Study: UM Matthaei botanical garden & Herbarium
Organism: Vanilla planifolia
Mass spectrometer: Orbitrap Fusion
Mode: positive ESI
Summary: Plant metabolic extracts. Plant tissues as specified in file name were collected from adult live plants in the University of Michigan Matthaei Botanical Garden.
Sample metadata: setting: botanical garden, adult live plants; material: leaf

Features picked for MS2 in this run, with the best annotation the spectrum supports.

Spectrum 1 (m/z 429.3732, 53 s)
57.0706:8[C4H9+] 71.0862:12[C5H11+] 83.0862:6[C6H11+] 85.1018:7[C6H13+] 95.0860:6[C7H11+] 149.0966:9[C10H13O+] 163.1123:21[C11H15O+] 165.0911:100[C10H13O2+] 175.1112:7[C12H15O+] 177.0909:10[C11H13O2+] 191.1068:11[C12H15O2+] 205.1223:14[C13H17O2+] 219.1379:8[C14H19O2+] 429.3727:64[C29H49O2+ (precursor)]
-> Composition C29H49O2+; not identified further. Likely class: Prenol lipids.

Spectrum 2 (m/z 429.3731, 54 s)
57.0706:9[C4H9+] 71.0862:10[C5H11+] 85.1016:8[C6H13+] 95.0860:6[C7H11+] 109.1018:7[C8H13+] 149.0962:6[C10H13O+] 163.1117:18[C11H15O+] 165.0910:100[C10H13O2+] 177.0914:11[C11H13O2+] 191.1065:11[C12H15O2+] 205.1224:14[C13H17O2+] 219.1379:11[C14H19O2+] 233.1534:6[C15H21O2+] 429.3729:60[C29H49O2+ (precursor)]
-> Composition C29H49O2+; not identified further. Likely class: Prenol lipids.

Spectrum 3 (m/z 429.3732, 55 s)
57.0707:9[C4H9+] 71.0862:12[C5H11+] 85.1016:8[C6H13+] 95.0859:4[C7H11+] 163.1122:19[C11H15O+] 165.0910:100[C10H13O2+] 175.1122:7[C12H15O+] 177.0911:10[C11H13O2+] 191.1065:11[C12H15O2+] 201.1283:5[C14H17O+] 205.1223:13[C13H17O2+] 219.1385:10[C14H19O2+] 401.3418:4[C27H45O2+ (C2H4 lost)] 429.3732:57[C29H49O2+ (precursor)]
-> Composition C29H49O2+; not identified further.
Chance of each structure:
Cc1c(C)c2c(c(C)c1O)C=CC(C)(CCCC(C)CCCC(C)CCCC(C)C)O2 as [M+H]+ 12%
Tocopherylquinone, CC1=C(C)C(=O)C(CCC(C)(O)CCCC(C)CCCC(C)CCCC(C)C)=C(C)C1=O as [M+H-H2O]+ 9%
Cc1c(C)c2c(c(C)c1O)CCC(C)(CCCC(C)CCCC(C)CCCC(C)(C)O)O2 as [M+H-H2O]+ 4%
13-hydroxy-alpha-tocopherol, Cc1c(C)c2c(c(C)c1O)CCC(C)(CCCC(C)CCCC(C)CCCC(C)CO)O2 as [M+H-H2O]+ 3%
other 72%

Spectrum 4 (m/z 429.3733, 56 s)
57.0709:8[C4H9+] 71.0865:10[C5H11+] 95.0860:6[C7H11+] 149.0962:7[C10H13O+] 163.1116:16[C11H15O+] 165.0912:100[C10H13O2+] 175.1128:6[C12H15O+] 177.0918:12[C11H13O2+] 191.1075:9[C12H15O2+] 205.1236:10[C13H17O2+] 219.1383:7[C14H19O2+] 233.1538:8[C15H21O2+] 247.1698:6[C16H23O2+] 429.3737:59[C29H49O2+ (precursor)]
-> Composition C29H49O2+; not identified further.

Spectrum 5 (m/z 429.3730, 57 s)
57.0707:12[C4H9+] 71.0862:10[C5H11+] 83.0860:6[C6H11+] 85.1016:10[C6H13+] 149.0965:6[C10H13O+] 163.1119:26[C11H15O+] 165.0911:100[C10H13O2+] 175.1115:6[C12H15O+] 177.0907:9[C11H13O2+] 191.1071:11[C12H15O2+] 205.1226:12[C13H17O2+] 219.1379:10[C14H19O2+] 411.3592:8 429.3728:68[C29H49O2+ (precursor)]
-> Composition C29H49O2+; not identified further. Likely class: Prenol lipids.

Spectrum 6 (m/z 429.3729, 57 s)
57.0706:13[C4H9+] 71.0862:8[C5H11+] 85.1017:6[C6H13+] 95.0860:6[C7H11+] 149.0966:6[C10H13O+] 163.1115:21[C11H15O+] 165.0910:100[C10H13O2+] 175.1115:6[C12H15O+] 177.0909:7[C11H13O2+] 191.1068:9[C12H15O2+] 201.1277:4[C14H17O+] 205.1226:10[C13H17O2+] 219.1379:9[C14H19O2+] 429.3733:61[C29H49O2+ (precursor)]
-> Composition C29H49O2+; not identified further. Likely class: Prenol lipids.

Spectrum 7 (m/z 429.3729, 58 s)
57.0707:10[C4H9+] 71.0862:10[C5H11+] 85.1017:7[C6H13+] 95.0863:5[C7H11+] 149.0959:6[C10H13O+] 163.1116:20[C11H15O+] 165.0911:100[C10H13O2+] 175.1123:6[C12H15O+] 177.0905:6[C11H13O2+] 191.1064:10[C12H15O2+] 205.1221:13[C13H17O2+] 219.1383:8[C14H19O2+] 233.1534:5[C15H21O2+] 429.3731:58[C29H49O2+ (precursor)]
-> Composition C29H49O2+; not identified further. Likely class: Prenol lipids.

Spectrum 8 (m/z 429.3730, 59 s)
57.0707:7[C4H9+] 71.0863:8[C5H11+] 85.1017:5[C6H13+] 149.0965:8[C10H13O+] 163.1121:15[C11H15O+] 165.0911:100[C10H13O2+] 175.1117:4[C12H15O+] 177.0909:11[C11H13O2+] 191.1070:9[C12H15O2+] 205.1228:8[C13H17O2+] 219.1384:8[C14H19O2+] 303.2317:5[C20H31O2+] 401.3423:5[C27H45O2+ (C2H4 lost)] 429.3724:53[C29H49O2+ (precursor)]
-> Ion formula probably C29H49O2+. Likely class: Prenol lipids.

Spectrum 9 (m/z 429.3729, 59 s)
57.0706:12[C4H9+] 71.0862:11[C5H11+] 85.1018:5[C6H13+] 95.0859:7[C7H11+] 149.0963:6[C10H13O+] 163.1114:24[C11H15O+] 165.0911:100[C10H13O2+] 177.0908:8[C11H13O2+] 191.1064:9[C12H15O2+] 205.1227:14[C13H17O2+] 219.1382:8[C14H19O2+] 401.3421:7[C27H45O2+ (C2H4 lost)] 411.3623:5[C29H47O+ (H2O lost)] 429.3725:72[C29H49O2+ (precursor)]
-> Composition C29H49O2+; not identified further.

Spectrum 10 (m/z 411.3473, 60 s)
57.0707:31[C4H9+] 67.0550:7[C5H7+] 69.0706:11[C5H9+] 71.0862:29[C5H11+] 81.0705:19[C6H9+] 83.0861:19[C6H11+] 85.1018:23[C6H13+] 95.0860:35[C7H11+] 97.1016:20[C7H13+] 109.1015:22[C8H13+] 111.1172:12[C8H15+] 123.1170:11[C9H15+] 137.1328:7[C10H17+] 411.3468:100[C25H47O4+ (precursor)]
-> C25H47O4+; most likely C25H48O5 as [M+H-H2O]+. No structure assigned. Likely class: Glycerolipids.

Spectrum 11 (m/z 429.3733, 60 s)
57.0707:11[C4H9+] 71.0863:7[C5H11+] 85.1018:8[C6H13+] 149.0959:5[C10H13O+] 163.1119:21[C11H15O+] 165.0910:100[C10H13O2+] 175.1119:6[C12H15O+] 177.0915:9[C11H13O2+] 191.1072:11[C12H15O2+] 201.1272:4[C14H17O+] 205.1224:10[C13H17O2+] 219.1382:7[C14H19O2+] 401.3395:6 429.3730:52[C29H49O2+ (precursor)]
-> Composition C29H49O2+; not identified further. Likely class: Prenol lipids.
Chance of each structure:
Cc1c(C)c2c(c(C)c1O)C=CC(C)(CCCC(C)CCCC(C)CCCC(C)C)O2 as [M+H]+ 12%
Tocopherylquinone, CC1=C(C)C(=O)C(CCC(C)(O)CCCC(C)CCCC(C)CCCC(C)C)=C(C)C1=O as [M+H-H2O]+ 9%
Cc1c(C)c2c(c(C)c1O)CCC(C)(CCCC(C)CCCC(C)CCCC(C)(C)O)O2 as [M+H-H2O]+ 4%
13-hydroxy-alpha-tocopherol, Cc1c(C)c2c(c(C)c1O)CCC(C)(CCCC(C)CCCC(C)CCCC(C)CO)O2 as [M+H-H2O]+ 3%
other 72%

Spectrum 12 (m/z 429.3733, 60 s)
57.0706:10[C4H9+] 69.0708:6[C5H9+] 71.0862:9[C5H11+] 85.1017:6[C6H13+] 149.0959:7[C10H13O+] 163.1118:21[C11H15O+] 165.0911:100[C10H13O2+] 175.1123:5[C12H15O+] 177.0913:7[C11H13O2+] 191.1069:9[C12H15O2+] 205.1218:15[C13H17O2+] 219.1380:9[C14H19O2+] 233.1529:7[C15H21O2+] 429.3725:63[C29H49O2+ (precursor)]
-> Composition C29H49O2+; not identified further. Likely class: Prenol lipids.

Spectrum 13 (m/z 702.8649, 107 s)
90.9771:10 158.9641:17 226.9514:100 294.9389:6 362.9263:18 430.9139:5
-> No confident match or formula.

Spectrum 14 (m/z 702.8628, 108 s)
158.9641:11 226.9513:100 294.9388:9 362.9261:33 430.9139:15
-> No annotation.

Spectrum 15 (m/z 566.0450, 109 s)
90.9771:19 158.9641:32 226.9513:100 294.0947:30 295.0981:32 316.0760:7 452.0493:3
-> No annotation.

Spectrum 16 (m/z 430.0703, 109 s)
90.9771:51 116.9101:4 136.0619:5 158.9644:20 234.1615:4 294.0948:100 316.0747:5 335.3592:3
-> Unknown.

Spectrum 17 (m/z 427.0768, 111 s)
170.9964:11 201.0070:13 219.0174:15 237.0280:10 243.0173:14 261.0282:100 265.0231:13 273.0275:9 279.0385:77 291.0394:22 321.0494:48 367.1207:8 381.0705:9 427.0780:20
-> No confident match or formula.

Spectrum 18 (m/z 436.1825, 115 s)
85.0290:27[C4H5O2+] 107.0495:74[C7H7O+] 127.0391:9[C6H7O3+] 137.0598:9[C8H9O2+] 145.0497:11[C6H9O4+] 149.0598:17[C9H9O2+] 161.0597:33[C10H9O2+] 175.0755:9[C11H11O2+] 177.0548:9[C10H9O3+] 185.0597:8[C12H9O2+] 191.0702:10[C11H11O3+] 203.0703:42[C12H11O3+] 221.0808:44[C12H13O4+] 239.0914:100[C12H15O5+]
-> C18H30NO11+; most likely C18H26O11 as [M+NH4]+. No structure assigned.
Chance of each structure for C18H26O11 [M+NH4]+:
OCC1OC(OC2C(O)C(CO)OC(c3ccc(O)cc3)C2O)C(O)C(O)C1O 16%
OCC1OC(OC2C(O)C(CO)OC(c3cccc(O)c3)C2O)C(O)C(O)C1O 6%
other 78%

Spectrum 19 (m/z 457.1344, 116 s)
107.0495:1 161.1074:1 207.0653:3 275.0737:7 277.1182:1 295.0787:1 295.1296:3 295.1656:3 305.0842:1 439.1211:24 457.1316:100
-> Unknown.

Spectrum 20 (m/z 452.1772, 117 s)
85.0290:23[C4H5O2+] 97.0288:6[C5H5O2+] 123.0441:22[C7H7O2+] 127.0391:12[C6H7O3+] 139.0389:31[C7H7O3+] 145.0495:18[C6H9O4+] 165.0549:6[C9H9O3+] 177.0546:64[C10H9O3+] 191.0701:9[C11H11O3+] 193.0496:8[C10H9O4+] 201.0542:13[C12H9O3+] 219.0651:46[C12H11O4+] 237.0756:100[C12H13O5+] 255.0861:28[C12H15O6+]
-> C18H30NO12+; most likely C18H26O12 as [M+NH4]+. No structure assigned. Likely class: Organooxygen compounds.

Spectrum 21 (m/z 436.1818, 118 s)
85.0290:31[C4H5O2+] 97.0289:7[C5H5O2+] 107.0495:56[C7H7O+] 123.0443:27[C7H7O2+] 127.0391:10[C6H7O3+] 137.0598:7[C8H9O2+] 145.0496:17[C6H9O4+] 145.0644:8[C10H9O+] 149.0599:12[C9H9O2+] 161.0597:34[C10H9O2+] 175.0754:11[C11H11O2+] 203.0703:55[C12H11O3+] 221.0808:100[C12H13O4+] 239.0913:53[C12H15O5+]
-> C18H30NO11+; most likely C18H26O11 as [M+NH4]+. No structure assigned.
Chance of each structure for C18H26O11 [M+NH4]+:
OCC1OC(OC2C(O)C(CO)OC(c3ccc(O)cc3)C2O)C(O)C(O)C1O 16%
OCC1OC(OC2C(O)C(CO)OC(c3cccc(O)c3)C2O)C(O)C(O)C1O 6%
other 78%

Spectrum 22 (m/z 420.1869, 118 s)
85.0289:19[C4H5O2+] 87.0447:13[C4H7O2+] 97.0291:5[C5H5O2+] 107.0494:76[C7H7O+] 123.0447:9[C7H7O2+] 127.0395:9[C6H7O3+] 145.0502:14[C6H9O4+] 145.0652:9[C10H9O+] 149.0602:9[C9H9O2+] 159.0805:42[C11H11O+] 161.0607:7[C10H9O2+] 187.0754:100[C12H11O2+] 205.0859:98[C12H13O3+] 223.0964:99[C12H15O4+]
-> C18H30NO10+; most likely C18H26O10 as [M+NH4]+. No structure assigned.

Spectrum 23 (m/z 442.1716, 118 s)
85.0287:2 107.0494:5[C7H7O+] 121.0288:6[C7H5O2+] 123.0443:5[C7H7O2+] 137.0233:3 141.0542:2 245.0808:100[C14H13O4+] 424.1290:28
-> C20H28NO10+; most likely C20H24O10 as [M+NH4]+. No structure assigned.

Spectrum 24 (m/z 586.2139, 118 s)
85.0291:3 97.0288:2 107.0494:7[C7H7O+] 121.0286:100[C7H5O2+] 127.0393:7[C6H7O3+] 139.0390:16[C7H7O3+] 145.0497:4[C6H9O4+] 245.0811:16[C14H13O4+] 265.0706:19[C13H13O6+] 283.0814:32[C13H15O7+] 445.1346:5[C19H25O12+]
-> C26H36NO14+; most likely C26H32O14 as [M+NH4]+. No structure assigned.

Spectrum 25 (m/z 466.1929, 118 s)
85.0291:43[C4H5O2+] 97.0290:8[C5H5O2+] 107.0495:66[C7H7O+] 124.0759:81 125.0599:100[C7H9O2+] 127.0389:18[C6H7O3+] 137.0597:11[C8H9O2+] 145.0495:45[C6H9O4+] 153.0550:8[C8H9O3+] 163.0603:9[C6H11O5+] 191.0709:15[C11H11O3+] 233.0801:15[C13H13O4+] 251.0910:24[C13H15O5+] 269.1025:7[C13H17O6+]
-> Composition C19H32NO12+; not identified further.

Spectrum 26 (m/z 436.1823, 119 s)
85.0290:25[C4H5O2+] 107.0495:51[C7H7O+] 123.0443:39[C7H7O2+] 127.0392:7[C6H7O3+] 137.0600:9[C8H9O2+] 145.0496:15[C6H9O4+] 145.0647:7[C10H9O+] 149.0595:10[C9H9O2+] 161.0596:33[C10H9O2+] 175.0753:10[C11H11O2+] 185.0591:6[C12H9O2+] 203.0704:40[C12H11O3+] 221.0809:100[C12H13O4+] 239.0914:33[C12H15O5+]
-> C18H30NO11+; most likely C18H26O11 as [M+NH4]+. No structure assigned.
Chance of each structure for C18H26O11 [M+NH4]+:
OCC1OC(OC2C(O)C(CO)OC(c3ccc(O)cc3)C2O)C(O)C(O)C1O 16%
OCC1OC(OC2C(O)C(CO)OC(c3cccc(O)c3)C2O)C(O)C(O)C1O 6%
other 78%

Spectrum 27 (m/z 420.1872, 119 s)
85.0290:15[C4H5O2+] 87.0447:15[C4H7O2+] 88.0762:7 107.0495:71[C7H7O+] 123.0443:6[C7H7O2+] 127.0392:7[C6H7O3+] 145.0495:10[C6H9O4+] 145.0646:6[C10H9O+] 159.0806:34[C11H11O+] 161.0595:6[C10H9O2+] 187.0754:100[C12H11O2+] 205.0860:90[C12H13O3+] 213.1118:13[C11H17O4+] 223.0964:87[C12H15O4+]
-> C18H30NO10+; most likely C18H26O10 as [M+NH4]+. No structure assigned.

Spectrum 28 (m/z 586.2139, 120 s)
85.0291:3 97.0290:3 107.0496:6[C7H7O+] 121.0286:100[C7H5O2+] 127.0390:4[C6H7O3+] 139.0391:19[C7H7O3+] 145.0495:4[C6H9O4+] 245.0811:12[C14H13O4+] 265.0708:20[C13H13O6+] 283.0811:40[C13H15O7+] 445.1315:7
-> C26H36NO14+; most likely C26H32O14 as [M+NH4]+. No structure assigned.

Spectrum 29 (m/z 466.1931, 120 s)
85.0290:46[C4H5O2+] 97.0286:11[C5H5O2+] 107.0495:79[C7H7O+] 124.0759:62 125.0599:100[C7H9O2+] 127.0393:18[C6H7O3+] 145.0494:39[C6H9O4+] 149.0605:6[C9H9O2+] 163.0601:11[C6H11O5+] 167.0712:7[C9H11O3+] 191.0708:10[C11H11O3+] 233.0818:9[C13H13O4+] 251.0917:11[C13H15O5+] 425.1807:9
-> Composition C19H32NO12+; not identified further.

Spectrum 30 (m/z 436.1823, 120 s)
85.0290:20[C4H5O2+] 107.0495:46[C7H7O+] 123.0443:41[C7H7O2+] 127.0395:8[C6H7O3+] 137.0603:9[C8H9O2+] 145.0502:9[C6H9O4+] 149.0600:7[C9H9O2+] 161.0598:31[C10H9O2+] 175.0760:6[C11H11O2+] 191.0707:5[C11H11O3+] 203.0703:33[C12H11O3+] 221.0809:100[C12H13O4+] 229.1081:6[C11H17O5+] 239.0915:21[C12H15O5+]
-> C18H30NO11+; most likely C18H26O11 as [M+NH4]+. No structure assigned.
Chance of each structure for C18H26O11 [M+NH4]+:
OCC1OC(OC2C(O)C(CO)OC(c3ccc(O)cc3)C2O)C(O)C(O)C1O 16%
OCC1OC(OC2C(O)C(CO)OC(c3cccc(O)c3)C2O)C(O)C(O)C1O 6%
other 78%

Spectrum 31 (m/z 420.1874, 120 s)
85.0289:13[C4H5O2+] 87.0443:17[C4H7O2+] 88.0761:10 107.0495:68[C7H7O+] 123.0445:5[C7H7O2+] 127.0389:5[C6H7O3+] 145.0495:7[C6H9O4+] 145.0647:8[C10H9O+] 149.0598:7[C9H9O2+] 159.0805:24[C11H11O+] 187.0755:93[C12H11O2+] 205.0859:100[C12H13O3+] 213.1123:24[C11H17O4+] 223.0965:67[C12H15O4+]
-> C18H30NO10+; most likely C18H26O10 as [M+NH4]+. No structure assigned.

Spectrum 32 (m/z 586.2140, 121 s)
85.0290:3 97.0286:3 107.0496:8[C7H7O+] 121.0286:100[C7H5O2+] 127.0392:4 139.0390:19[C7H7O3+] 145.0494:4 245.0809:8[C14H13O4+] 265.0706:20[C13H13O6+] 283.0813:40[C13H15O7+] 445.1335:7[C19H25O12+]
-> C26H36NO14+; most likely C26H32O14 as [M+NH4]+. No structure assigned.

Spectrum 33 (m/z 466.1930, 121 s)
85.0290:43[C4H5O2+] 91.0393:5[C3H7O3+] 97.0289:9[C5H5O2+] 107.0495:100[C7H7O+] 124.0758:51 125.0599:100[C7H9O2+] 127.0390:18[C6H7O3+] 145.0496:48[C6H9O4+] 163.0595:11[C6H11O5+] 167.0700:5[C9H11O3+] 191.0705:11[C11H11O3+] 233.0806:5[C13H13O4+] 251.0921:13[C13H15O5+] 425.1818:17
-> Composition C19H32NO12+; not identified further.
